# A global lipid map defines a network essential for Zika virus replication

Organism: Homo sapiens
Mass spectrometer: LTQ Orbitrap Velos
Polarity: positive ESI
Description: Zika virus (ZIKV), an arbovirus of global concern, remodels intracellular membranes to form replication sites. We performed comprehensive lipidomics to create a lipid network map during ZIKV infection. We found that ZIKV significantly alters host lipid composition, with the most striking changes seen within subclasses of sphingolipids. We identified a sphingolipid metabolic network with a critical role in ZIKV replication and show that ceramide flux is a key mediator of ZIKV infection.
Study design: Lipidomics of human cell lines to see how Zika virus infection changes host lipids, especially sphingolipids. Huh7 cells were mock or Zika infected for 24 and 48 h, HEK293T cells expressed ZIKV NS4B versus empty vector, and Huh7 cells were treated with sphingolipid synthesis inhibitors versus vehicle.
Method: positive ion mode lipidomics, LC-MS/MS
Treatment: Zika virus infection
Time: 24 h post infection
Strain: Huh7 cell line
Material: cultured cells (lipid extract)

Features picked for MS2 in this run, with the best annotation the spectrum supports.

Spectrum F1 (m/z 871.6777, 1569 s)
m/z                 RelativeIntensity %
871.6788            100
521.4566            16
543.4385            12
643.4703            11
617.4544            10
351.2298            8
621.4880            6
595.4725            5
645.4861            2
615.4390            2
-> Tentative composition C55H92NaO6+.
Peak assignments: 871.6788 C55H92NaO6+ precursor; 643.4703 C41H64NaO4+; 615.4390 C39H60NaO4+; 351.2298 C22H32NaO2+

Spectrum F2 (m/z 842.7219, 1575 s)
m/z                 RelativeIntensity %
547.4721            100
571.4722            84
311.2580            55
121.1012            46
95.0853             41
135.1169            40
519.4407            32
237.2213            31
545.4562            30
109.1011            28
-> Level 3: TG 50:5 | C53H92O6 | [M+NH4]+. Only the total of carbons and double bonds is known.
Peak assignments: 571.4722 C37H63O4+; 547.4721 C35H63O4+; 545.4562 C35H61O4+; 519.4407 C33H59O4+; 311.2580 C19H35O3+; 237.2213 C16H29O+; 135.1169 C10H15+; 121.1012 C9H13+; 109.1011 C8H13+; 95.0853 C7H11+

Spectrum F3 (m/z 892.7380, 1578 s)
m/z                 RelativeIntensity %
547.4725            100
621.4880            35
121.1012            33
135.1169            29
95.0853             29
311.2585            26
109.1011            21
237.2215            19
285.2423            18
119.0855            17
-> [M+NH4]+ of TG 54:8, C57H94O6 (rule-based lipid annotation). Only the total of carbons and double bonds is known.
Peak assignments: 621.4880 C41H65O4+; 547.4725 C35H63O4+; 311.2585 C19H35O3+; 285.2423 C17H33O3+; 237.2215 C16H29O+; 135.1169 C10H15+; 121.1012 C9H13+; 119.0855 C9H11+; 109.1011 C8H13+; 95.0853 C7H11+

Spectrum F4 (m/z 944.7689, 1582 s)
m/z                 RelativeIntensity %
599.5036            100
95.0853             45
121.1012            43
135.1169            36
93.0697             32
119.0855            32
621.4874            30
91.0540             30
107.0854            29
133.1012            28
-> triacylglycerol; TG 58:10; C61H98O6; [M+NH4]+.
Peak assignments: 621.4874 C41H65O4+; 599.5036 C39H67O4+; 135.1169 C10H15+; 133.1012 C10H13+; 121.1012 C9H13+; 119.0855 C9H11+; 107.0854 C8H11+; 95.0853 C7H11+; 93.0697 C7H9+; 91.0540 C7H7+

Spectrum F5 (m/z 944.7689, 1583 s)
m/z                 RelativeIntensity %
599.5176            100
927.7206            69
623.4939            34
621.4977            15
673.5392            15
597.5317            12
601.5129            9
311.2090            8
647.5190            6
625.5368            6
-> The ion is C61H102NO6+. Class: Glycerolipids. Estimated probability 0.96.
Peak assignments: 673.5392 C42H73O6+; 625.5368 C45H69O+; 623.4939 C40H65NO4+•; 621.4977 C37H67NO6+•; 599.5176 C43H67O+

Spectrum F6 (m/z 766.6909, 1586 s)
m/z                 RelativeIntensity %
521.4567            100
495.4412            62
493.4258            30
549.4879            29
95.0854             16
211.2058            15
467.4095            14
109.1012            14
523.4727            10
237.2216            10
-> Level 3: TG 44:1 | C47H88O6 | [M+NH4]+. Sum composition; the individual chains are not resolved.
Peak assignments: 549.4879 C35H65O4+; 523.4727 C33H63O4+; 521.4567 C33H61O4+; 495.4412 C31H59O4+; 493.4258 C31H57O4+; 467.4095 C29H55O4+; 237.2216 C16H29O+; 211.2058 C14H27O+; 109.1012 C8H13+; 95.0854 C7H11+

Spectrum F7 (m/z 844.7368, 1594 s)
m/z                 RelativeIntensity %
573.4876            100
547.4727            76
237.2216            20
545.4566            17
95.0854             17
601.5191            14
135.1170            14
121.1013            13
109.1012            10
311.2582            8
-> [M+NH4]+ of TG 50:4, C53H94O6 (rule-based lipid annotation).
Peak assignments: 601.5191 C39H69O4+; 573.4876 C37H65O4+; 547.4727 C35H63O4+; 545.4566 C35H61O4+; 311.2582 C19H35O3+; 237.2216 C16H29O+; 135.1170 C10H15+; 121.1013 C9H13+; 109.1012 C8H13+; 95.0854 C7H11+

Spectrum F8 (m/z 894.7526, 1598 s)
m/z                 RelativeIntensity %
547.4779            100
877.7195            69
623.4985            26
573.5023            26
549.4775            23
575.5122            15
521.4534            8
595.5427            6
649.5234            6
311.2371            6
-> The ion is C57H100NO6+. Class: Glycerolipids. Estimated probability 1.00.
Peak assignments: 595.5427 C41H71O2+; 573.5023 C41H65O+; 549.4775 C34H63NO4+•; 311.2371 C22H31O+

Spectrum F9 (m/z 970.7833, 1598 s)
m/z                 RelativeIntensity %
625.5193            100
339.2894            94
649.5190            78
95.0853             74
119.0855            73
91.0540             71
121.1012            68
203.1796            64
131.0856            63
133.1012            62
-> [M+NH4]+ of TG 60:11, C63H100O6 (rule-based lipid annotation). Only the total of carbons and double bonds is known.
Peak assignments: 649.5190 C43H69O4+; 625.5193 C41H69O4+; 339.2894 C21H39O3+; 203.1796 C15H23+; 133.1012 C10H13+; 131.0856 C10H11+; 121.1012 C9H13+; 119.0855 C9H11+; 95.0853 C7H11+; 91.0540 C7H7+

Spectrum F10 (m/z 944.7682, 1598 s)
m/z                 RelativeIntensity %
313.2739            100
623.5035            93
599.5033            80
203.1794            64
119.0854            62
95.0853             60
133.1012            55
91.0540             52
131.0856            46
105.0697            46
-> Level 3: TG 58:10 | C61H98O6 | [M+NH4]+.
Peak assignments: 623.5035 C41H67O4+; 599.5033 C39H67O4+; 313.2739 C19H37O3+; 203.1794 C15H23+; 133.1012 C10H13+; 131.0856 C10H11+; 119.0854 C9H11+; 105.0697 C8H9+; 95.0853 C7H11+; 91.0540 C7H7+

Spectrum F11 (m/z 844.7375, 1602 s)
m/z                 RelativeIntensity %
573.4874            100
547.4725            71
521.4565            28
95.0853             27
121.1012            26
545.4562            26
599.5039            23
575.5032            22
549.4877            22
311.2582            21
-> triacylglycerol; TG 50:4; C53H94O6; [M+NH4]+. Only the total of carbons and double bonds is known.
Peak assignments: 599.5039 C39H67O4+; 575.5032 C37H67O4+; 573.4874 C37H65O4+; 549.4877 C35H65O4+; 547.4725 C35H63O4+; 545.4562 C35H61O4+; 521.4565 C33H61O4+; 311.2582 C19H35O3+; 121.1012 C9H13+; 95.0853 C7H11+

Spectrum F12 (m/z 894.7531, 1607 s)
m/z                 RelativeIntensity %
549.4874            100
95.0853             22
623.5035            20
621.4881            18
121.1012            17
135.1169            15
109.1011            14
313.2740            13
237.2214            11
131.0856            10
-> Level 3: TG 54:7 | C57H96O6 | [M+NH4]+.
Peak assignments: 623.5035 C41H67O4+; 621.4881 C41H65O4+; 549.4874 C35H65O4+; 313.2740 C19H37O3+; 237.2214 C16H29O+; 135.1169 C10H15+; 131.0856 C10H11+; 121.1012 C9H13+; 109.1011 C8H13+; 95.0853 C7H11+

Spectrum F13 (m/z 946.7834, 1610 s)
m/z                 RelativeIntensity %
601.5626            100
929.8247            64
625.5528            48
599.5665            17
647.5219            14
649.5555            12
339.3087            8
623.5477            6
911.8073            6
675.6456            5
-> The ion is C61H104NO6+. Class: Glycerolipids. Estimated probability 0.93.
Peak assignments: 675.6456 C48H83O+; 649.5555 C44H73O3+; 647.5219 C40H71O6+; 625.5528 C42H73O3+; 599.5665 C40H73NO2+•

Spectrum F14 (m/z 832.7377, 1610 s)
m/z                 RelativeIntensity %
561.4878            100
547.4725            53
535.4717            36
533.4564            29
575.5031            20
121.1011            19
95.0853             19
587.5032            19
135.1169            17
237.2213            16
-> triacylglycerol; TG 49:3; C52H94O6; [M+NH4]+. Sum composition; the individual chains are not resolved.
Peak assignments: 587.5032 C38H67O4+; 575.5031 C37H67O4+; 561.4878 C36H65O4+; 547.4725 C35H63O4+; 535.4717 C34H63O4+; 533.4564 C34H61O4+; 237.2213 C16H29O+; 135.1169 C10H15+; 121.1011 C9H13+; 95.0853 C7H11+

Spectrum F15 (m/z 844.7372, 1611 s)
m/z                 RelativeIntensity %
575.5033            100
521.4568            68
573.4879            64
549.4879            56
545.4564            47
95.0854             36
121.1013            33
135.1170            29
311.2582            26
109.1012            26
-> Lipid: TG 50:4 (C53H94O6, [M+NH4]+).
Peak assignments: 575.5033 C37H67O4+; 573.4879 C37H65O4+; 549.4879 C35H65O4+; 545.4564 C35H61O4+; 521.4568 C33H61O4+; 311.2582 C19H35O3+; 135.1170 C10H15+; 121.1013 C9H13+; 109.1012 C8H13+; 95.0854 C7H11+

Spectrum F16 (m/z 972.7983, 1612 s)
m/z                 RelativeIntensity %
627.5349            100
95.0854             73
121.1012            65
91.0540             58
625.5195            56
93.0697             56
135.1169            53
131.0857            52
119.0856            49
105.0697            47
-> Lipid: TG 60:10 (C63H102O6, [M+NH4]+). Sum composition; the individual chains are not resolved.
Peak assignments: 627.5349 C41H71O4+; 625.5195 C41H69O4+; 135.1169 C10H15+; 131.0857 C10H11+; 121.1012 C9H13+; 119.0856 C9H11+; 105.0697 C8H9+; 95.0854 C7H11+; 93.0697 C7H9+; 91.0540 C7H7+

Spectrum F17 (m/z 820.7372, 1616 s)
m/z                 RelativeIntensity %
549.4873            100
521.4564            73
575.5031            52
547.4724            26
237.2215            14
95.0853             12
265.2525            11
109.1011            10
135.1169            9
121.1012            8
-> Level 3: TG 48:2 | C51H94O6 | [M+NH4]+. Sum composition; the individual chains are not resolved.
Peak assignments: 575.5031 C37H67O4+; 549.4873 C35H65O4+; 547.4724 C35H63O4+; 521.4564 C33H61O4+; 265.2525 C18H33O+; 237.2215 C16H29O+; 135.1169 C10H15+; 121.1012 C9H13+; 109.1011 C8H13+; 95.0853 C7H11+

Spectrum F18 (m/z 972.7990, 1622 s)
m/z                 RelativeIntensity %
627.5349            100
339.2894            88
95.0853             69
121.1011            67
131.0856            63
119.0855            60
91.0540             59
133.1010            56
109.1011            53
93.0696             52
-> Level 3: TG 60:10 | C63H102O6 | [M+NH4]+. Sum composition; the individual chains are not resolved.
Peak assignments: 627.5349 C41H71O4+; 339.2894 C21H39O3+; 133.1010 C10H13+; 131.0856 C10H11+; 121.1011 C9H13+; 119.0855 C9H11+; 109.1011 C8H13+; 95.0853 C7H11+; 93.0696 C7H9+; 91.0540 C7H7+

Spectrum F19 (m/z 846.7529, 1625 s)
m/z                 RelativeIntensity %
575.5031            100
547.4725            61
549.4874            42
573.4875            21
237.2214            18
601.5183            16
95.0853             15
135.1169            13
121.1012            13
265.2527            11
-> Level 3: TG 50:3 | C53H96O6 | [M+NH4]+.
Peak assignments: 601.5183 C39H69O4+; 575.5031 C37H67O4+; 573.4875 C37H65O4+; 549.4874 C35H65O4+; 547.4725 C35H63O4+; 265.2527 C18H33O+; 237.2214 C16H29O+; 135.1169 C10H15+; 121.1012 C9H13+; 95.0853 C7H11+

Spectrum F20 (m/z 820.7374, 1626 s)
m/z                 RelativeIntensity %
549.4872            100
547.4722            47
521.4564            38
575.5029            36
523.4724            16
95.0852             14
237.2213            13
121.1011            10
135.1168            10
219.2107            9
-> Lipid: TG 48:2 (C51H94O6, [M+NH4]+). Only the total of carbons and double bonds is known.
Peak assignments: 575.5029 C37H67O4+; 549.4872 C35H65O4+; 547.4722 C35H63O4+; 523.4724 C33H63O4+; 521.4564 C33H61O4+; 237.2213 C16H29O+; 219.2107 C16H27+; 135.1168 C10H15+; 121.1011 C9H13+; 95.0852 C7H11+

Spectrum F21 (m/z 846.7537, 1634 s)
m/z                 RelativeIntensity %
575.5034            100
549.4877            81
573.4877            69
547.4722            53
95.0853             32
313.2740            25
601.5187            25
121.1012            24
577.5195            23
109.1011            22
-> Level 3: TG 50:3 | C53H96O6 | [M+NH4]+. Sum composition; the individual chains are not resolved.
Peak assignments: 601.5187 C39H69O4+; 577.5195 C37H69O4+; 575.5034 C37H67O4+; 573.4877 C37H65O4+; 549.4877 C35H65O4+; 547.4722 C35H63O4+; 313.2740 C19H37O3+; 121.1012 C9H13+; 109.1011 C8H13+; 95.0853 C7H11+

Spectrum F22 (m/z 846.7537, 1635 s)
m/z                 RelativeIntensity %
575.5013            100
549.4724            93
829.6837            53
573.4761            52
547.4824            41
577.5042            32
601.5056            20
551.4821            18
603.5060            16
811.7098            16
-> The ion is C53H100NO6+. Class: Glycerolipids. Estimated probability 1.00.
Peak assignments: 601.5056 C38H67NO4+•; 575.5013 C37H67O4+; 573.4761 C36H63NO4+•; 549.4724 C34H63NO4+•

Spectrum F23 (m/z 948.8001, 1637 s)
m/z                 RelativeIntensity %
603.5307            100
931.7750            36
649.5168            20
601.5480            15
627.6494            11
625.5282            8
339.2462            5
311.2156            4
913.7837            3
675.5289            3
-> Lipid: TG 58:8 (C61H102O6, [M+NH4]+).
Peak assignments: 931.7750 C61H103O6+ (NH3 lost); 649.5168 C43H69O4+

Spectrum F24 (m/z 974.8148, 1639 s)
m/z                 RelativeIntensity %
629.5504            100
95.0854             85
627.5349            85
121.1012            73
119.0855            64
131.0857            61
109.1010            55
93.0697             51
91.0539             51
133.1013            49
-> triacylglycerol; TG 60:9; C63H104O6; [M+NH4]+.
Peak assignments: 629.5504 C41H73O4+; 627.5349 C41H71O4+; 133.1013 C10H13+; 131.0857 C10H11+; 121.1012 C9H13+; 119.0855 C9H11+; 109.1010 C8H13+; 95.0854 C7H11+; 93.0697 C7H9+; 91.0539 C7H7+

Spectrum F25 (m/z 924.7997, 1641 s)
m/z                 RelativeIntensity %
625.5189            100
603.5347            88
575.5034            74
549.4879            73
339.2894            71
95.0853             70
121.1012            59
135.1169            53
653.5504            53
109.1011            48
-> triacylglycerol; TG 56:6; C59H102O6; [M+NH4]+.
Peak assignments: 653.5504 C43H73O4+; 625.5189 C41H69O4+; 603.5347 C39H71O4+; 575.5034 C37H67O4+; 549.4879 C35H65O4+; 339.2894 C21H39O3+; 135.1169 C10H15+; 121.1012 C9H13+; 109.1011 C8H13+; 95.0853 C7H11+

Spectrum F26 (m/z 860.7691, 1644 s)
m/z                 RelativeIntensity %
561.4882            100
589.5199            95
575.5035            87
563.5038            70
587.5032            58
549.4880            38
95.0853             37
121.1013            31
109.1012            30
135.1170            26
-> triacylglycerol; TG 51:3; C54H98O6; [M+NH4]+.
Peak assignments: 589.5199 C38H69O4+; 587.5032 C38H67O4+; 575.5035 C37H67O4+; 563.5038 C36H67O4+; 561.4882 C36H65O4+; 549.4880 C35H65O4+; 135.1170 C10H15+; 121.1013 C9H13+; 109.1012 C8H13+; 95.0853 C7H11+

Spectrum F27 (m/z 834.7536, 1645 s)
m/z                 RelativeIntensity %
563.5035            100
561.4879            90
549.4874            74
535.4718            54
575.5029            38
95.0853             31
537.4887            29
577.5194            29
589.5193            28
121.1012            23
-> Level 3: TG 49:2 | C52H96O6 | [M+NH4]+. Sum composition; the individual chains are not resolved.
Peak assignments: 589.5193 C38H69O4+; 577.5194 C37H69O4+; 575.5029 C37H67O4+; 563.5035 C36H67O4+; 561.4879 C36H65O4+; 549.4874 C35H65O4+; 537.4887 C34H65O4+; 535.4718 C34H63O4+; 121.1012 C9H13+; 95.0853 C7H11+

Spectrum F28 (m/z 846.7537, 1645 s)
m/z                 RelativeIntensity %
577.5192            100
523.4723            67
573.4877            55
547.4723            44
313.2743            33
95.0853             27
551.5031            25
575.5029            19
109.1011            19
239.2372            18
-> Lipid: TG 50:3 (C53H96O6, [M+NH4]+). Only the total of carbons and double bonds is known.
Peak assignments: 577.5192 C37H69O4+; 575.5029 C37H67O4+; 573.4877 C37H65O4+; 551.5031 C35H67O4+; 547.4723 C35H63O4+; 523.4723 C33H63O4+; 313.2743 C19H37O3+; 239.2372 C16H31O+; 109.1011 C8H13+; 95.0853 C7H11+

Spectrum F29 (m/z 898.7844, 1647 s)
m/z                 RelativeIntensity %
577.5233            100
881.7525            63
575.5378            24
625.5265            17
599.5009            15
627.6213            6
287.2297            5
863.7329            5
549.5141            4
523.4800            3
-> The ion is C57H104NO6+. Class: Glycerolipids. Estimated probability 1.00.
Peak assignments: 599.5009 C39H67O4+; 577.5233 C40H67NO+•; 575.5378 C38H71O3+

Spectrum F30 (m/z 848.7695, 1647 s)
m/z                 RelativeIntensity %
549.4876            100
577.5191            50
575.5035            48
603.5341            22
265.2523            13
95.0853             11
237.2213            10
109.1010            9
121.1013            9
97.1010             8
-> Level 3: TG 50:2 | C53H98O6 | [M+NH4]+. Only the total of carbons and double bonds is known.
Peak assignments: 603.5341 C39H71O4+; 577.5191 C37H69O4+; 575.5035 C37H67O4+; 549.4876 C35H65O4+; 265.2523 C18H33O+; 237.2213 C16H29O+; 121.1013 C9H13+; 109.1010 C8H13+; 97.1010 C7H13+; 95.0853 C7H11+

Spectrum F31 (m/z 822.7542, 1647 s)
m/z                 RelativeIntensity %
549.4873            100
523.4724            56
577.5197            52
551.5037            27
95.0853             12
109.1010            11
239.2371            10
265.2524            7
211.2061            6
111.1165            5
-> Level 3: TG 48:1 | C51H96O6 | [M+NH4]+.
Peak assignments: 577.5197 C37H69O4+; 551.5037 C35H67O4+; 549.4873 C35H65O4+; 523.4724 C33H63O4+; 265.2524 C18H33O+; 239.2371 C16H31O+; 211.2061 C14H27O+; 111.1165 C8H15+; 109.1010 C8H13+; 95.0853 C7H11+

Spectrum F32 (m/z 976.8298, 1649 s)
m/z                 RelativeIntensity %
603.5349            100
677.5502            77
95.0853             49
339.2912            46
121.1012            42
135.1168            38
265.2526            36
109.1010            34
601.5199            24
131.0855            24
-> The ion is C63H110NO6+. Class: Glycerolipids. Estimated probability 0.99.
Peak assignments: 677.5502 C45H73O4+; 603.5349 C39H71O4+; 601.5199 C39H69O4+; 339.2912 C24H37N+•; 265.2526 C18H33O+; 135.1168 C10H15+; 131.0855 C10H11+; 121.1012 C9H13+; 109.1010 C8H13+; 95.0853 C7H11+

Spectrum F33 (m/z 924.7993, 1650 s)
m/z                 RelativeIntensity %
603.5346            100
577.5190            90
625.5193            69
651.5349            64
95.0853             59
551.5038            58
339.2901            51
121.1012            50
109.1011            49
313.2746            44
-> Level 3: TG 56:6 | C59H102O6 | [M+NH4]+. Sum composition; the individual chains are not resolved.
Peak assignments: 651.5349 C43H71O4+; 625.5193 C41H69O4+; 603.5346 C39H71O4+; 577.5190 C37H69O4+; 551.5038 C35H67O4+; 339.2901 C21H39O3+; 313.2746 C19H37O3+; 121.1012 C9H13+; 109.1011 C8H13+; 95.0853 C7H11+

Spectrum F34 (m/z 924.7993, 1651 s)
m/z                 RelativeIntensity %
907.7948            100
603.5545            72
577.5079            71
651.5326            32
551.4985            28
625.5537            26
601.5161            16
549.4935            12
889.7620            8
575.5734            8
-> The ion is C59H106NO6+. Class: Glycerolipids. Estimated probability 0.93.
Peak assignments: 907.7948 C59H105NO5+•; 889.7620 C59H101O5+ (H2O + NH3 lost); 651.5326 C43H71O4+; 625.5537 C42H73O3+; 603.5545 C36H75O6+; 601.5161 C39H69O4+; 577.5079 C36H67NO4+•; 575.5734 C39H75O2+

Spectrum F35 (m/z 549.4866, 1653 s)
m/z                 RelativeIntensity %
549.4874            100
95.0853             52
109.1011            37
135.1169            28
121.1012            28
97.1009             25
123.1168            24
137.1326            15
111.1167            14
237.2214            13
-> The ion is C35H65O4+. Class: Glycerolipids. Estimated probability 0.99.
Peak assignments: 549.4874 C35H65O4+ precursor; 237.2214 C16H29O+; 137.1326 C10H17+; 135.1169 C10H15+; 123.1168 C9H15+; 121.1012 C9H13+; 111.1167 C8H15+; 109.1011 C8H13+; 97.1009 C7H13+; 95.0853 C7H11+

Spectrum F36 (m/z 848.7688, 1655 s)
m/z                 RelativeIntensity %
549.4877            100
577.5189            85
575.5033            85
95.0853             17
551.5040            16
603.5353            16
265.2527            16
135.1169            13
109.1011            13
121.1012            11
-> triacylglycerol; TG 50:2; C53H98O6; [M+NH4]+. Sum composition; the individual chains are not resolved.
Peak assignments: 603.5353 C39H71O4+; 577.5189 C37H69O4+; 575.5033 C37H67O4+; 551.5040 C35H67O4+; 549.4877 C35H65O4+; 265.2527 C18H33O+; 135.1169 C10H15+; 121.1012 C9H13+; 109.1011 C8H13+; 95.0853 C7H11+

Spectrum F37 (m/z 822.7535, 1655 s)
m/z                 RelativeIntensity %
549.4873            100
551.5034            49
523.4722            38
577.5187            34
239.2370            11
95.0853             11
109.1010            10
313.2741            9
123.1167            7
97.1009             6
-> triacylglycerol; TG 48:1; C51H96O6; [M+NH4]+. Sum composition; the individual chains are not resolved.
Peak assignments: 577.5187 C37H69O4+; 551.5034 C35H67O4+; 549.4873 C35H65O4+; 523.4722 C33H63O4+; 313.2741 C19H37O3+; 239.2370 C16H31O+; 123.1167 C9H15+; 109.1010 C8H13+; 97.1009 C7H13+; 95.0853 C7H11+

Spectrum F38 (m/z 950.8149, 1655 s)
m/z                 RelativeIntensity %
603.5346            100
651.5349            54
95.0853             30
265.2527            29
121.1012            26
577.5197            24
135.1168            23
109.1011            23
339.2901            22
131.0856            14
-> triacylglycerol; TG 58:7; C61H104O6; [M+NH4]+.
Peak assignments: 651.5349 C43H71O4+; 603.5346 C39H71O4+; 577.5197 C37H69O4+; 339.2901 C21H39O3+; 265.2527 C18H33O+; 135.1168 C10H15+; 131.0856 C10H11+; 121.1012 C9H13+; 109.1011 C8H13+; 95.0853 C7H11+
